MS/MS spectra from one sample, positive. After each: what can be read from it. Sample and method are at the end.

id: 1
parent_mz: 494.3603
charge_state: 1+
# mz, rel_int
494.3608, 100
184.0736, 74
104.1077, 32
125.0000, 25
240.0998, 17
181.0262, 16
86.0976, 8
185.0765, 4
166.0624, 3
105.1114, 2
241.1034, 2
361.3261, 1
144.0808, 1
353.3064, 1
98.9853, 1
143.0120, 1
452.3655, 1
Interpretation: Likely formula C25H52NO6P ([M+H]+, ion C25H53NO6P+). Likely class: Glycerophospholipids. Confidence 0.99. Eluted at 7.5 min.
Fragment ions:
  m/z 86.0976 C5H12N+
  m/z 104.1077 C5H14NO+
  m/z 125.0000 C2H6O4P+
  m/z 181.0262 C5H10O5P+
  m/z 240.0998 C8H19NO5P+
  m/z 494.3608 C25H53NO6P+ (precursor)

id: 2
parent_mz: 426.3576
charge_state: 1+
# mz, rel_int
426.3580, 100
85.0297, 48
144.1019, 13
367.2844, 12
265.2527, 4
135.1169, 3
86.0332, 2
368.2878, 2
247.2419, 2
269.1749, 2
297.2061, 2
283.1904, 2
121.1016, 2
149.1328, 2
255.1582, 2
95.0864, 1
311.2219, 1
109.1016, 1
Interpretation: [M+H]+ of CAR 18:1, C25H47NO4 (rule-based lipid annotation). Eluted at 7.5 min.
Fragment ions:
  m/z 135.1169 C10H15+
  m/z 144.1019 C7H14NO2+
  m/z 247.2419 C18H31+
  m/z 265.2527 C18H33O+
  m/z 269.1749 C15H25O4+
  m/z 283.1904 C16H27O4+
  m/z 297.2061 C17H29O4+
  m/z 367.2844 C22H39O4+
  m/z 426.3580 C25H48NO4+ (precursor)

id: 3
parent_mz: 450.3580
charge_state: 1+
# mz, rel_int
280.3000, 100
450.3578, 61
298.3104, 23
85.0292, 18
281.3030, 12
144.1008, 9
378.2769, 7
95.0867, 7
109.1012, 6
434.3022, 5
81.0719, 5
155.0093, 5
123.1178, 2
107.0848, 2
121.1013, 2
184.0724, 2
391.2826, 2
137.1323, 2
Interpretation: Composition C27H48NO4+; not identified further. Confidence 0.99. Eluted at 7.4 min.
Fragment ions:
  m/z 85.0292 C4H5O2+
  m/z 95.0867 C7H11+
  m/z 109.1012 C8H13+
  m/z 280.3000 C19H38N+
  m/z 450.3578 C27H48NO4+ (precursor)

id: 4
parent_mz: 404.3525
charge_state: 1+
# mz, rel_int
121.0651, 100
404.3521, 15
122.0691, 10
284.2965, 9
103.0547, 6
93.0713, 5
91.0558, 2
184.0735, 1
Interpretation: Composition C26H46NO2+; not identified further. Likely class: Phenols. Confidence 1.00. Eluted at 7.9 min.
Fragment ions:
  m/z 103.0547 C8H7+
  m/z 121.0651 C8H9O+
  m/z 284.2965 C18H38NO+
  m/z 404.3521 C26H46NO2+ (precursor)

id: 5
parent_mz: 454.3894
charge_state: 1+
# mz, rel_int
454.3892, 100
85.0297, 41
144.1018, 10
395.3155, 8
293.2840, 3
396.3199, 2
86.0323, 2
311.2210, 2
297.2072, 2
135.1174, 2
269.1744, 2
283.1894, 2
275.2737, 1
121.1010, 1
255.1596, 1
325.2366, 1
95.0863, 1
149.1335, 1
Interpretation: Lipid: CAR 20:1 (C27H51NO4, [M+H]+). The chain is known only by its carbons and double bonds. Eluted at 8.1 min.
Fragment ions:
  m/z 135.1174 C10H15+
  m/z 144.1018 C7H14NO2+
  m/z 293.2840 C20H37O+
  m/z 297.2072 C17H29O4+
  m/z 454.3892 C27H52NO4+ (precursor)

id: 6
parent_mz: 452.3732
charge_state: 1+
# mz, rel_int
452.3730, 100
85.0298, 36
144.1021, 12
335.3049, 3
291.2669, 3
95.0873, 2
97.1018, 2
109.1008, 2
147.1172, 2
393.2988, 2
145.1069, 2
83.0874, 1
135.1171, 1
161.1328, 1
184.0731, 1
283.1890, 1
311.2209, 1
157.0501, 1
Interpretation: Level 3: CAR 20:2 | C27H49NO4 | [M+H]+. The chain is known only by its carbons and double bonds. Eluted at 7.7 min.
Fragment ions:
  m/z 97.1018 C7H13+
  m/z 109.1008 C8H13+
  m/z 144.1021 C7H14NO2+
  m/z 147.1172 C11H15+
  m/z 452.3730 C27H50NO4+ (precursor)

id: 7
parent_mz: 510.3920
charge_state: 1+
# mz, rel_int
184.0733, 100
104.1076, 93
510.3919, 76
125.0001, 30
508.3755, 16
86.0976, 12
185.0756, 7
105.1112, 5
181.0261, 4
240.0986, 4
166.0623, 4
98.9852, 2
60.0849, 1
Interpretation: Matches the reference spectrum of LPC O-18:0: C26H56NO6P, ion [M+H]+. Class: ether lysophosphatidylcholine. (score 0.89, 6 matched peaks). Eluted at 7.9 min.
Fragment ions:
  m/z 86.0976 C5H12N+
  m/z 98.9852 H4O4P+
  m/z 104.1076 C5H14NO+
  m/z 125.0001 C2H6O4P+
  m/z 166.0623 C5H13NO3P+
  m/z 510.3919 C26H57NO6P+ (precursor)

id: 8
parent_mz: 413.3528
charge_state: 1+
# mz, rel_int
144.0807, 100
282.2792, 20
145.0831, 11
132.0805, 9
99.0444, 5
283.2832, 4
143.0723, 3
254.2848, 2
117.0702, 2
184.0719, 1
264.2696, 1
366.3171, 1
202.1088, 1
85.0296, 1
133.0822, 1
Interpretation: Likely formula C27H44N2O ([M+H]+, ion C27H45N2O+). Likely class: Indoles and derivatives. Confidence 0.96. Eluted at 7.9 min.
Fragment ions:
  m/z 132.0805 C9H10N+
  m/z 144.0807 C10H10N+
  m/z 282.2792 C18H36NO+
Structure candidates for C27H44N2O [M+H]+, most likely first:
  0.17 Heptadecanoic acid tryptamide, CCCCCCCCCCCCCCCCC(=O)NCCc1c[nH]c2ccccc12
  0.83 not listed

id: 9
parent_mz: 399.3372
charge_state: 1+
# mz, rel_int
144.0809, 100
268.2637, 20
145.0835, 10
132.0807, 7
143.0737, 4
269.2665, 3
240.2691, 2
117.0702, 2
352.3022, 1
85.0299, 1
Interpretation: Likely formula C26H42N2O ([M+H]+, ion C26H43N2O+). Likely class: Indoles and derivatives. Confidence 0.98. Eluted at 7.7 min.
Fragment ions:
  m/z 132.0807 C9H10N+
  m/z 144.0809 C10H10N+
  m/z 268.2637 C17H34NO+

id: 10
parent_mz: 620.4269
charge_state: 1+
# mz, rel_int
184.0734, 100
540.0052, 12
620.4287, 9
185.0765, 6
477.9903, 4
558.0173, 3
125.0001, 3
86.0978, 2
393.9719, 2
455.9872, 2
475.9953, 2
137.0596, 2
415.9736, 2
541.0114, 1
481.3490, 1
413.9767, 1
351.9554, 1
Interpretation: PC 24:1, C32H62NO8P, [M+H]+; phosphatidylcholine by its class-specific fragments. Sum composition; the individual chains are not resolved. Eluted at 8.0 min.

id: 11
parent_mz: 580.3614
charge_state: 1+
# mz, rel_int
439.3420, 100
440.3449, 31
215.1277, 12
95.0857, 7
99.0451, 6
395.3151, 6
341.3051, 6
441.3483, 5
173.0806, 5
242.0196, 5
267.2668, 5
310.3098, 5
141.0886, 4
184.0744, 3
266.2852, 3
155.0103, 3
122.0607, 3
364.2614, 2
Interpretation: Composition C28H55NO9P+; not identified further. Likely class: Glycerophospholipids. Confidence 0.98. Eluted at 7.9 min.
Fragment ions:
  m/z 95.0857 C7H11+
  m/z 99.0451 C5H7O2+
  m/z 173.0806 C8H13O4+
  m/z 215.1277 C11H19O4+
  m/z 341.3051 C21H41O3+
  m/z 439.3420 C26H47O5+

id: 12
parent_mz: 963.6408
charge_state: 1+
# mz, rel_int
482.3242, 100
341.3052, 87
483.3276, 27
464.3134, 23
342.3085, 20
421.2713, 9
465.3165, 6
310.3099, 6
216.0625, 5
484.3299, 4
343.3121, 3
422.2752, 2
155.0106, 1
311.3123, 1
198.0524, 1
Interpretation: Composition C46H97N2O14P2+; not identified further. Likely class: Glycerophospholipids. Confidence 0.95. Eluted at 7.6 min.
Fragment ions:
  m/z 341.3052 C21H41O3+
  m/z 421.2713 C23H37N2O5+
  m/z 464.3134 C27H44O6+•

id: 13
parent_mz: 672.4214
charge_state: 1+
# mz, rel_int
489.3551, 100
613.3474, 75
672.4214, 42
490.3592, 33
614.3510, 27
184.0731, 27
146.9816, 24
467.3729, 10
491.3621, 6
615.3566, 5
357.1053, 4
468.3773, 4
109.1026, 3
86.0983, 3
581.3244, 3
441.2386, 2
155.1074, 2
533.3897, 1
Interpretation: Lipid PC 25:1;O (C33H64NO9P, [M+Na]+); chains and positions are not fixed. Confidence 0.98. Eluted at 8.0 min.
Fragment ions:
  m/z 146.9816 C2H5NaO4P+
  m/z 467.3729 C26H52NaO5+
  m/z 489.3551 C28H50NaO5+

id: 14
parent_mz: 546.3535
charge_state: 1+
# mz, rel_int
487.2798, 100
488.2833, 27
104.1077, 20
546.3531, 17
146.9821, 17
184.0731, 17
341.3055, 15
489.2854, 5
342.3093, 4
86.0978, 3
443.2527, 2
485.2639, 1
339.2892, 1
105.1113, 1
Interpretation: [M+Na]+ of LPC 18:0, C26H54NO7P; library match, given at the level the spectrum supports. Class: lysophosphatidylcholine. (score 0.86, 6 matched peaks). Eluted at 7.6 min.
Fragment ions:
  m/z 104.1077 C5H14NO+
  m/z 146.9821 C2H5NaO4P+
  m/z 341.3055 C21H41O3+
  m/z 487.2798 C23H45NaO7P+
  m/z 546.3531 C26H54NNaO7P+ (precursor)

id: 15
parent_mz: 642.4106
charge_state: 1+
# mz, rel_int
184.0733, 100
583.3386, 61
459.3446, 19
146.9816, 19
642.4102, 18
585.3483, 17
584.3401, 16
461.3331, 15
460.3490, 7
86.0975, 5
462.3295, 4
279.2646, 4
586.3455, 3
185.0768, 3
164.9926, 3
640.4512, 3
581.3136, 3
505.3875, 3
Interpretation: Composition C32H62NNaO8P+; not identified further. Likely class: Glycerophospholipids. Confidence 1.00. Eluted at 8.1 min.
Fragment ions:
  m/z 86.0975 C5H12N+
  m/z 146.9816 C2H5NaO4P+
  m/z 459.3446 C27H48NaO4+
  m/z 583.3386 C29H53NaO8P+
  m/z 642.4102 C32H62NNaO8P+ (precursor)

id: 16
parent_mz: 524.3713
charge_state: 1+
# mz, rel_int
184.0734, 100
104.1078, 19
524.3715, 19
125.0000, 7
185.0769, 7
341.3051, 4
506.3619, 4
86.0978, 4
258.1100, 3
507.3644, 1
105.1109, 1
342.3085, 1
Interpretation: lysophosphatidylcholine; LPC 18:0; C26H54NO7P; [M+H]+. Eluted at 7.7 min.
Fragment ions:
  m/z 104.1078 C5H14NO+
  m/z 125.0000 C2H6O4P+
  m/z 341.3051 C21H41O3+
  m/z 506.3619 C26H53NO6P+
  m/z 524.3715 C26H55NO7P+ (precursor)

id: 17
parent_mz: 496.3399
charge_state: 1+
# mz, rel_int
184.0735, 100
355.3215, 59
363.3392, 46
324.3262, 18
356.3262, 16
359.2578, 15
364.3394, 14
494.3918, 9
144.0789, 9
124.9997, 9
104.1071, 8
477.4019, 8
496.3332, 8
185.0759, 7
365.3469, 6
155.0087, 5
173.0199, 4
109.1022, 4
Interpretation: Composition C24H51NO7P+; not identified further. Likely class: Glycerophospholipids. Confidence 1.00. Eluted at 7.9 min.
Fragment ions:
  m/z 104.1071 C5H14NO+
  m/z 109.1022 C8H13+
  m/z 124.9997 C2H6O4P+
  m/z 324.3262 C21H42NO+
  m/z 355.3215 C22H43O3+

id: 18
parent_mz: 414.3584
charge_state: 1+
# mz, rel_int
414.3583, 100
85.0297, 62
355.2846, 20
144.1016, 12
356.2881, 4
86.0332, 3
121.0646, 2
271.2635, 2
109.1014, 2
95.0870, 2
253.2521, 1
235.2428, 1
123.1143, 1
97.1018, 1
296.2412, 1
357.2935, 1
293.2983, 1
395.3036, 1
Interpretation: Fragments are those of a acylcarnitine. Mass fits CAR 17:0, C24H47NO4, as [M+H]+. Eluted at 7.6 min.
Fragment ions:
  m/z 144.1016 C7H14NO2+
  m/z 355.2846 C21H39O4+
  m/z 414.3583 C24H48NO4+ (precursor)

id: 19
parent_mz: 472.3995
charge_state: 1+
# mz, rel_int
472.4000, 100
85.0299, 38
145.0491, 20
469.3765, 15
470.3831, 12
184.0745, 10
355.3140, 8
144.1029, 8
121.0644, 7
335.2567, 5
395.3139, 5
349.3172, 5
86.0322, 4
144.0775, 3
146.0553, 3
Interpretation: CAR 20:0;O, C27H53NO5, [M+H]+; acylcarnitine by its class-specific fragments. The places of the oxygens and of any double bond are not determined. Eluted at 8.0 min.
Fragment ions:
  m/z 121.0644 C8H9O+
  m/z 144.1029 C7H14NO2+
  m/z 145.0491 C6H9O4+
  m/z 472.4000 C27H54NO5+ (precursor)

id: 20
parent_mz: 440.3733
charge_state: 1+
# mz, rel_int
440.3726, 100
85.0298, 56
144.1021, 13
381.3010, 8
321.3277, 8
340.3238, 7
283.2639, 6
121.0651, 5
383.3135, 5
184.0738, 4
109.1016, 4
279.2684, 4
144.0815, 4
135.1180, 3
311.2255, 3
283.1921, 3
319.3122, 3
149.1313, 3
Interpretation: [M+H]+ of CAR 19:1, C26H49NO4 (rule-based lipid annotation). Double-bond position and branching are not determined. Eluted at 7.9 min.
Fragment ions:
  m/z 109.1016 C8H13+
  m/z 121.0651 C8H9O+
  m/z 135.1180 C10H15+
  m/z 144.0815 C10H10N+
  m/z 144.1021 C7H14NO2+
  m/z 279.2684 C19H35O+
  m/z 283.1921 C16H27O4+
  m/z 283.2639 C18H35O2+
  m/z 381.3010 C23H41O4+
  m/z 440.3726 C26H50NO4+ (precursor)

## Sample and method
Source given for the study: food metagenome
Mass spectrometer: maXis
Method: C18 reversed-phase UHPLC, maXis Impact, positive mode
Material: beef
Extract: ethanol
Data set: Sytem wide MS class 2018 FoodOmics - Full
